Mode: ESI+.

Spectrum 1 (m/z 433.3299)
large, 10-100%: 283.241 [C21H31+] 433.331 [C27H45O4+ (precursor)] 289.215 [C19H29O2+] 301.251 [C21H33O+] 271.205 [C19H27O+] 115.075 [C6H11O2+] 69.069 [C5H9+] 397.309 [C27H41O2+ (loss of 2 H2O)] 273.220 [C19H29O+]
small, 0-10%: 147.116 [C11H15+] 161.132 [C12H17+] 253.194 415.320 [C27H43O3+ (loss of H2O)] 135.116 [C10H15+] 127.111 [C8H15O+] 255.210 [C19H27+] 97.064 [C6H9O+] 173.132 [C13H17+]
Annotation?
Composition C27H45O4+; not identified further. Retention 9.6 min.

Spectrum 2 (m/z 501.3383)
large, 10-100%: 501.339 [C25H50NaO8+ (precursor)]
small, 0-10%: 443.331 [C23H48NaO6+ (loss of C2H2O2)] 319.137 483.309
Best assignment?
Composition C25H50NaO8+; not identified further. Retention 10.3 min.
Candidates for C25H50O8 [M+Na]+, with the chance of each: CCCCCCCCCCCCCOCCOCCOCCOCCOCCOCC(=O)O: 0.14; something else: 0.86

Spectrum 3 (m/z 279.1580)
large, 10-100%: 149.023 [C8H5O3+]
Annotation?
Putatively Dibutyl phthalate (C16H22O4, [M+H]+): CCCCOC(=O)c1ccccc1C(=O)OCCCC Stereochemistry is not determined. (Benzenoids > Benzene and substituted derivatives). Retention 9.7 min.

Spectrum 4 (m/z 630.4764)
large, 10-100%: 71.085 [C5H11+] 133.085 [C6H13O3+] 89.059 [C4H9O2+] 117.091 [C6H13O2+] 57.070 [C4H9+] 59.049 [C3H7O+] 113.132 [C8H17+] 177.112 [C8H17O4+] 327.200 [C14H31O8+] 97.101 [C7H13+]
small, 0-10%: 171.173 [C11H23O+] 111.116 [C8H15+] 87.043 [C4H7O2+] 83.085 [C6H11+]
Best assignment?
Likely formula C31H64O11 ([M+NH4]+, ion C31H68NO11+). Class: Organooxygen compounds. Retention 9.7 min.
Candidates for C31H64O11 [M+NH4]+, with the chance of each: CCCCCCCCOCC(C)OCC(C)OCC(C)OCCOCCOCCOCCOCCOCCOCCO (in silico): 0.15; CCCCCCCCCCCOCCOCCOCCOCCOCCOCCOCCOCCOCCOCCO: 0.03; something else: 0.82

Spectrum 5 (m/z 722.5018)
large, 10-100%: 133.085 [C6H13O3+] 89.059 [C4H9O2+] 291.231 [C19H31O2+] 247.204 [C17H27O+] 371.161 372.165 [C17H26NO8+] 373.161 71.085 [C5H11+] 165.091 [C10H13O2+] 177.112 [C8H17O4+] 87.043 [C4H7O2+] 147.080 [C10H11O+] 121.064 [C8H9O+] 85.101 [C6H13+] 149.095 [C10H13O+] 374.160 163.112 [C11H15O+]
small, 0-10%: 135.081 [C9H11O+]
Annotation?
Composition C37H72NO12+; not identified further. Class: Phenol ethers. Retention 9.9 min.

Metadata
Source given for the study: environmental samples
Acquired on: LTQ Orbitrap Elite
Material: sea spray aerosol on filter
Title: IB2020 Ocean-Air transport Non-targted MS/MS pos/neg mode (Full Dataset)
